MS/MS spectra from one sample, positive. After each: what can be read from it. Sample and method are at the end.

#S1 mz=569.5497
strong (>30%): 267.268 [C18H35O+] 285.280 [C18H37O2+]
medium (5-30%): 123.116 [C9H15+] 268.276 277.176 286.283 327.160 328.167 329.177 567.375
ID: Ion formula C36H73O4+; adduct and structure open. Observed at 8.1 min.

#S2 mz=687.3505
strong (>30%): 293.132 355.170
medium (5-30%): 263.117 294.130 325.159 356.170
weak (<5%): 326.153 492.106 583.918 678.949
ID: Ion C24H48N12NaO10+, likely [2M+Na]+ of C12H24N6O5; structure open. Another ion of the same compound would help confirm this. Observed at 3.0 min.

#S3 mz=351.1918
strong (>30%): 192.102 [C11H14NO2+] 220.097 [C12H14NO3+] 333.182 [C18H25N2O4+ loss of H2O]
medium (5-30%): 143.050 [C10H7O+] 150.089 274.147 305.182 351.189 [precursor]
weak (<5%): 177.033 309.185
ID: Ion C18H27N2O5+, likely [M+H]+ of C18H26N2O5; structure open. Observed at 3.5 min.

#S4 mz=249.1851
strong (>30%): 161.096 [C11H13O+ loss of C5H12O] 249.185 [precursor]
medium (5-30%): 118.077 162.099 176.119 [C12H16O+•]
weak (<5%): 133.064 177.122
ID: Ion formula C16H25O2+; adduct and structure open. Possibly formed in the source. Observed at 7.7 min.

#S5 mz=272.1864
strong (>30%): 195.138 [C12H19O2+ loss of C2H7NO2] 255.159 [C14H23O4+ loss of NH3]
medium (5-30%): 196.144 237.147 [C14H21O3+ loss of H2O + NH3] 256.159 272.188 [precursor]
weak (<5%): 193.151 204.044 212.948 228.197 [C13H26NO2+ loss of CO2]
ID: Ion C14H26NO4+, likely [M+NH4]+ of C14H22O4; structure open. Observed at 4.4 min.

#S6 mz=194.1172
strong (>30%): 163.074 [C10H11O2+ loss of CH5N] 194.118 [precursor]
medium (5-30%): 164.079
weak (<5%): 135.036 151.109 163.027 176.958
ID: Ion formula C11H16NO2+; adduct and structure open. Observed at 2.1 min.

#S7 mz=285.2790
strong (>30%): 285.280 [precursor]
weak (<5%): 85.100 [C6H13+] 89.060 103.075 [C5H11O2+] 125.096 [C8H13O+] 131.108 [C7H15O2+] 135.117 [C10H15+] 159.138 [C9H19O2+] 173.155 187.169 [C11H23O2+ loss of C7H14]
ID: Ion formula C18H37O2+; adduct and structure open. Likely class: Fatty Acyls. Observed at 8.1 min.

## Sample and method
Organism: Homo sapiens
Instrument: maXis
Preparation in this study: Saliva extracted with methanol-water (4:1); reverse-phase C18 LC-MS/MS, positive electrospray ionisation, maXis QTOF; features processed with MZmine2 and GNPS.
Sample: dentition stage: Primary; method: C18 reverse phase, ESI positive, maXis; extract: methanol-water (4:1); clinical group: healthy, caries free; material: saliva
Project: Children Saliva
